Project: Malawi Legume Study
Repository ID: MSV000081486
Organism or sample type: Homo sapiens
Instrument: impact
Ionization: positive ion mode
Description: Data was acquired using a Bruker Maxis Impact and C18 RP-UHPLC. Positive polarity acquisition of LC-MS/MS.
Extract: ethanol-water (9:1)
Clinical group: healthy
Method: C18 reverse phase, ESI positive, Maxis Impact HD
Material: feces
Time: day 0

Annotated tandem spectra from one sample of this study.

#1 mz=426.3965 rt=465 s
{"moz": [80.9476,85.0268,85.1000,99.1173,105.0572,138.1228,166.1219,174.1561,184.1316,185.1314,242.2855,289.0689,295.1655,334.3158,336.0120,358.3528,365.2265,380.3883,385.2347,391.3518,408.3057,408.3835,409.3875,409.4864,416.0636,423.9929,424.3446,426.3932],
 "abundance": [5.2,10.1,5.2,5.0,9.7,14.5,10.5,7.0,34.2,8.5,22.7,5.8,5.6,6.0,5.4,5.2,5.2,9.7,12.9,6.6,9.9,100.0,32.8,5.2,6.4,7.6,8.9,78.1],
 "label": ["","C4H5O2+","C6H13+","C7H15+","","","C10H16NO+","","C10H18NO2+","C14H17+","C16H36N+","","","","","","","C25H50NO+ (CH2O2 lost)","","","","C26H50NO2+ (H2O lost)","","","","","","C26H52NO3+ (precursor)"]}
Annotation: Ion C26H52NO3+, likely [M+H]+ of C26H51NO3; structure open. Class: Fatty Acyls.
Ranked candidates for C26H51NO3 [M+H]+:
- CCCCCCCCCCCCCCCCNC(=O)CCCCCCCCC(=O)O (in silico) (18%)
- something else (82%)

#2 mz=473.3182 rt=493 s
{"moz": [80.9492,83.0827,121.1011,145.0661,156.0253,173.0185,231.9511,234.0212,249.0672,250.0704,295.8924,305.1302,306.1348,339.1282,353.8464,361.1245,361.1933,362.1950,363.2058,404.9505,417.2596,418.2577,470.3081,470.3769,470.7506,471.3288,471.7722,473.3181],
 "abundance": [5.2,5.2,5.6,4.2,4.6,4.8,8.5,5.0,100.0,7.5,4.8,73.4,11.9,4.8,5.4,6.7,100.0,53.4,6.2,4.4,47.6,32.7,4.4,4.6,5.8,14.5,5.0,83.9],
 "label": ["","","C9H13+","","","","","","","","","C17H22O3P+","","","","","C21H30O3P+","","C21H32O3P+","","C25H38O3P+ (C4H8 lost)","","","","","","","C29H46O3P+ (precursor)"]}
Annotation: Ion C29H46O3P+, likely [M+H]+ of C29H45O3P; structure open. Class: Benzene and substituted derivatives.
Ranked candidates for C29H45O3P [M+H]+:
- CC(C)(C)c1ccc(OP(C)(=O)Oc2ccc(C(C)(C)C)cc2C(C)(C)C)c(C(C)(C)C)c1 (25%)
- bis(2,4-ditert-butylphenyl) methyl phosphite, COP(Oc1ccc(C(C)(C)C)cc1C(C)(C)C)Oc1ccc(C(C)(C)C)cc1C(C)(C)C (14%)
- Cc1cc(C(C)(C)C)c(OP(O)Oc2ccc(C(C)(C)C)cc2C(C)(C)C)c(C(C)(C)C)c1 (11%)
- something else (50%)

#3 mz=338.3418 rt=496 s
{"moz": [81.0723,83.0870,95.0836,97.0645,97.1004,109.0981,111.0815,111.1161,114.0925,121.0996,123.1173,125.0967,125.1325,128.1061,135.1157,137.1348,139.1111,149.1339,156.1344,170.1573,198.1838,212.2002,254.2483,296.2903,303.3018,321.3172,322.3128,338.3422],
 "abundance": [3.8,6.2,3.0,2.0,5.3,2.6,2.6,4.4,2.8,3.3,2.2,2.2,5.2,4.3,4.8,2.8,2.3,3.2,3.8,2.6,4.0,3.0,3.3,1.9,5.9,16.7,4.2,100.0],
 "label": ["","C6H11+","","C6H9O+","C7H13+","","C7H11O+","C8H15+","C6H12NO+","C9H13+","C9H15+","C8H13O+","C9H17+","C7H14NO+","C10H15+","","C9H15O+","C11H17+","","","C12H24NO+","C13H26NO+","C16H32NO+ (C6H12 lost)","","C22H39+ (H2O + NH3 lost)","C22H41O+ (NH3 lost)","C21H40NO+ (CH4 lost)","C22H44NO+ (precursor)"]}
Annotation: Ion C22H44NO+, likely [M+H]+ of C22H43NO; structure open. Class: Fatty Acyls.

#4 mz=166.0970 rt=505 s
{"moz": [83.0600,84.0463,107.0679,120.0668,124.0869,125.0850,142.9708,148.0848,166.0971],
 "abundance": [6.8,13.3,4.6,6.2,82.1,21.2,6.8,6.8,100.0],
 "label": ["C4H7N2+ (C4H5NO lost)","","","","C6H10N3+ (C2H2O lost)","","","","C8H12N3O+ (precursor)"]}
Annotation: Ion C8H12N3O+, likely [M+H]+ of C8H11N3O; structure open.

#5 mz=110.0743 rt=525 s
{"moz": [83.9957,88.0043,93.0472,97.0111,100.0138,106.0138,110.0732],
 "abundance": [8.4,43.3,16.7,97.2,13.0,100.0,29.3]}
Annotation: No confident match or formula.

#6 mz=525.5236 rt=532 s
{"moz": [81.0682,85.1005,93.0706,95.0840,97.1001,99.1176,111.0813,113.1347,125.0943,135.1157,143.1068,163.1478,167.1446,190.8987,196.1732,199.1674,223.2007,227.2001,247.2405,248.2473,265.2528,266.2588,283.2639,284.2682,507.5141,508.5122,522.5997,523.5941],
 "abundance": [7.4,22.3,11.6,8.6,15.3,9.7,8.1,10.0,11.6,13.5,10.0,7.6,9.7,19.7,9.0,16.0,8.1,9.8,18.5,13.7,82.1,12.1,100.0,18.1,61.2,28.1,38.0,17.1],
 "label": ["C6H9+","C6H13+","C7H9+","C7H11+","C7H13+","C7H15+","C7H11O+","","","C10H15+","C8H15O2+","C12H19+","C11H19O+","","","C12H23O2+","","C14H27O2+","C18H31+","","C18H33O+","","C18H35O2+","","C34H67O2+ (H2O lost)","","",""]}
Annotation: Tentative composition C34H69O3+. Another ion of the same compound would help confirm this.

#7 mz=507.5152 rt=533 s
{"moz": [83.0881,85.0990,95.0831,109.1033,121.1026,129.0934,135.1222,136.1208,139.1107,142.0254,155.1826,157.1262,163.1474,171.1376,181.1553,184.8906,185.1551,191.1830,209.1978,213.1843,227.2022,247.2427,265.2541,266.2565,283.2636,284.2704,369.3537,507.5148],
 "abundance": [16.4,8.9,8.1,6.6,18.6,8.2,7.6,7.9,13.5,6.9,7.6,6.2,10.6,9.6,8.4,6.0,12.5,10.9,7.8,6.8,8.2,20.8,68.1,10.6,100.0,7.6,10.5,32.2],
 "label": ["","","","","C9H13+","","","","C9H15O+","","","","C12H19+","C10H19O2+","","","C11H21O2+","","","C13H25O2+","C14H27O2+","C18H31+","C18H33O+","","C18H35O2+","","","C34H67O2+ (precursor)"]}
Annotation: Ion formula C34H67O2+; adduct and structure open.

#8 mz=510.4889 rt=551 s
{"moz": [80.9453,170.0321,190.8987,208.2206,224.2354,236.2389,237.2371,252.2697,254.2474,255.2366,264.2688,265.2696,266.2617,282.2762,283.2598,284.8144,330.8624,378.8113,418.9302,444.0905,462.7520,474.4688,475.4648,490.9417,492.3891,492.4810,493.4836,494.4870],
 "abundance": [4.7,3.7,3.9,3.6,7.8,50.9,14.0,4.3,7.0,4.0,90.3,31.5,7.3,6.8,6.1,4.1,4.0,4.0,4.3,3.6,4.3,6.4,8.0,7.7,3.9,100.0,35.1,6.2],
 "label": ["","","","","C15H30N+","C16H30N+","","C17H34N+","C16H32NO+","","C18H34N+","","","C18H36NO+","","","","","","","","C32H60NO+ (2 H2O lost)","","","","C32H62NO2+ (H2O lost)","",""]}
Annotation: ceramide; Cer 32:1;O2; C32H63NO3; [M+H]+.

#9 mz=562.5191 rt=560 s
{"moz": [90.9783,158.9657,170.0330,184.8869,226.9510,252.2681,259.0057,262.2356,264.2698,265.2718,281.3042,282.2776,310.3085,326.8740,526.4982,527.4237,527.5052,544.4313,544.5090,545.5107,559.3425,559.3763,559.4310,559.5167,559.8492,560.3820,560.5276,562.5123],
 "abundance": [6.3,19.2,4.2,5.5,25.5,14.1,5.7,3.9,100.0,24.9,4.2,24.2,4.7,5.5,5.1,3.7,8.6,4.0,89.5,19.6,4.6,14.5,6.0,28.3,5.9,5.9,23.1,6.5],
 "label": ["","","","","","C17H34N+","","","C18H34N+","","","C18H36NO+","C20H40NO+","","C36H64NO+ (2 H2O lost)","","","","C36H66NO2+ (H2O lost)","","","","","","","","",""]}
Annotation: Level 3: Cer 18:1;O2/18:2 | C36H67NO3 | [M+H]+.

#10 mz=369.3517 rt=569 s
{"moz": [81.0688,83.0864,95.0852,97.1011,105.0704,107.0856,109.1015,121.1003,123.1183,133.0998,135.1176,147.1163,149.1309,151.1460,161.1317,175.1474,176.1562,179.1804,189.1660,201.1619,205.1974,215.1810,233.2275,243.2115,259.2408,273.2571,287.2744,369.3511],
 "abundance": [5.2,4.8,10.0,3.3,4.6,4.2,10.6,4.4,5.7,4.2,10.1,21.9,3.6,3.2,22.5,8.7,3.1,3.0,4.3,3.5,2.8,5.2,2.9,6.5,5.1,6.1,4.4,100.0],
 "label": ["C6H9+","C6H11+","C7H11+","C7H13+","C8H9+","C8H11+","C8H13+","C9H13+","C9H15+","C10H13+","C10H15+","C11H15+","C11H17+","","C12H17+","C13H19+","","C13H23+","","C15H21+","","C16H23+","C17H29+","C18H27+","C19H31+","C20H33+ (C7H12 lost)","C21H35+ (C6H10 lost)","C27H45+ (precursor)"]}
Annotation: Ion formula C27H45+; adduct and structure open. Class: Steroids and steroid derivatives.

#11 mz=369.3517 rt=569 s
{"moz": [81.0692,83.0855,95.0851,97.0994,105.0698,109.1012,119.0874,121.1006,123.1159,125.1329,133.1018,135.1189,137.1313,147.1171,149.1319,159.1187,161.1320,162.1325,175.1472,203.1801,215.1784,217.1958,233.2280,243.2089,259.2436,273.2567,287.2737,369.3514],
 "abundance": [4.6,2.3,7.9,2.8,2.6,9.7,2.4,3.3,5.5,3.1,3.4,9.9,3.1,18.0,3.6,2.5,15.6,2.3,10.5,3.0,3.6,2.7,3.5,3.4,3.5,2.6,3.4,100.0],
 "label": ["C6H9+","C6H11+","C7H11+","C7H13+","C8H9+","C8H13+","","C9H13+","C9H15+","C9H17+","C10H13+","","C10H17+","C11H15+","C11H17+","","C12H17+","","C13H19+","C15H23+","C16H23+","C16H25+","C17H29+","C18H27+","C19H31+","C20H33+ (C7H12 lost)","C21H35+ (C6H10 lost)","C27H45+ (precursor)"]}
Annotation: Ion formula C27H45+; adduct and structure open. Class: Steroids and steroid derivatives.

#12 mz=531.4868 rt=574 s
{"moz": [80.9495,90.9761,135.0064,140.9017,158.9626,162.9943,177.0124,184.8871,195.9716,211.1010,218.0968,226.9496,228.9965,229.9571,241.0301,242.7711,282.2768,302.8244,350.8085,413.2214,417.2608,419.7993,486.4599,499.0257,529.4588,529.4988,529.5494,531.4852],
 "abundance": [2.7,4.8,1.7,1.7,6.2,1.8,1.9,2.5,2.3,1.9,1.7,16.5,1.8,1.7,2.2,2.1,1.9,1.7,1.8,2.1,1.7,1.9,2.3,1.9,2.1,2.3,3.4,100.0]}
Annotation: Unknown.

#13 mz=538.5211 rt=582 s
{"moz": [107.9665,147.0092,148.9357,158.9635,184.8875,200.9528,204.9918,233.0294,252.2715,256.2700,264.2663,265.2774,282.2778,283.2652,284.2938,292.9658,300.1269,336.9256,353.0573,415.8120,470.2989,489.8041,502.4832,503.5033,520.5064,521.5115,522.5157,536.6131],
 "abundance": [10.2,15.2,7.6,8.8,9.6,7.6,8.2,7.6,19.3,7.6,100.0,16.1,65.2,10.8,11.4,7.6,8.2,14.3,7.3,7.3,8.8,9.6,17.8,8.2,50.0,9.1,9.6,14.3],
 "label": ["","","","","","","","","","","C18H34N+","","C18H36NO+","C18H35O2+","C18H38NO+","","","","","","","","","","C34H66NO2+ (H2O lost)","","",""]}
Annotation: Cer 18:1;O2/16:0, C34H67NO3, [M+H]+; ceramide by its class-specific fragments.

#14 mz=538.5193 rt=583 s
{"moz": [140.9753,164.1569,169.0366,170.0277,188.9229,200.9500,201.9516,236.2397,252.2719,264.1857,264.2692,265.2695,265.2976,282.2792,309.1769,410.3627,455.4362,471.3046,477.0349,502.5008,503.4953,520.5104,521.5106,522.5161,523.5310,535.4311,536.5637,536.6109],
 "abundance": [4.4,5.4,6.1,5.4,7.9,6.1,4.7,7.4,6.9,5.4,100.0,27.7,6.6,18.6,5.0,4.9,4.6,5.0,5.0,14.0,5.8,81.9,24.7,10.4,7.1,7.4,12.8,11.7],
 "label": ["","","","","","","","C16H30N+","","","C18H34N+","","","C18H36NO+","","C25H48NO3+","","","","C34H64NO+ (2 H2O lost)","","C34H66NO2+ (H2O lost)","","","","","",""]}
Annotation: Head-group and chain ions give ceramide: Cer 18:1;O2/16:0, C34H67NO3, [M+H]+.

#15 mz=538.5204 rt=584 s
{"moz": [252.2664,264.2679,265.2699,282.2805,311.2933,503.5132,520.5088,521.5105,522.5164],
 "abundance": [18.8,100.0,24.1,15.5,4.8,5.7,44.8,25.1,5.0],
 "label": ["C17H34N+","C18H34N+","","C18H36NO+","C20H39O2+","","C34H66NO2+ (H2O lost)","",""]}
Annotation: Fragments are those of a ceramide. Mass fits Cer 18:1;O2/16:0, C34H67NO3, as [M+H]+.

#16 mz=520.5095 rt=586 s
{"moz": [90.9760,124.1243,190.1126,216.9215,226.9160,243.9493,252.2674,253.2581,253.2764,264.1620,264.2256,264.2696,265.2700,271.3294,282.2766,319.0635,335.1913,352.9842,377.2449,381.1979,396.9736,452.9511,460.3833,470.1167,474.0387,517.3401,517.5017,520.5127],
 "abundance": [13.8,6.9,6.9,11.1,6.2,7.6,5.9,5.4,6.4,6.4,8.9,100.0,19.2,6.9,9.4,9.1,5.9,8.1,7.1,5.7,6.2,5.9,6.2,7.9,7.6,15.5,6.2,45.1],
 "label": ["","","","","","","C17H34N+","","","","","C18H34N+","","","C18H36NO+","","","","","","","","","","","","","C34H66NO2+ (precursor)"]}
Annotation: Ion formula C34H66NO2+; adduct and structure open.

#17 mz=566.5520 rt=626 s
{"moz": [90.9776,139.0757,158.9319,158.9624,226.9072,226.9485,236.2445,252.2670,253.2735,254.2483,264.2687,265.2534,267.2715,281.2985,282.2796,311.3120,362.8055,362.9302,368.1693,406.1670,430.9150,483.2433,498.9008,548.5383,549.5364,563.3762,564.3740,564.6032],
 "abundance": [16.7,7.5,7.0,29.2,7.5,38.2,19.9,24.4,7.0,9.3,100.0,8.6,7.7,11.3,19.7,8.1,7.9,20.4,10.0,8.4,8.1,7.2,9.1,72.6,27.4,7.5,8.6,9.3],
 "label": ["","C8H11O2+","","","","","","C17H34N+","","C16H32NO+","C18H34N+","C18H33O+","","","C18H36NO+","","","","","","","","","C36H70NO2+ (H2O lost)","","","",""]}
Annotation: Level 3: Cer 18:1;O2/18:0 | C36H71NO3 | [M+H]+.
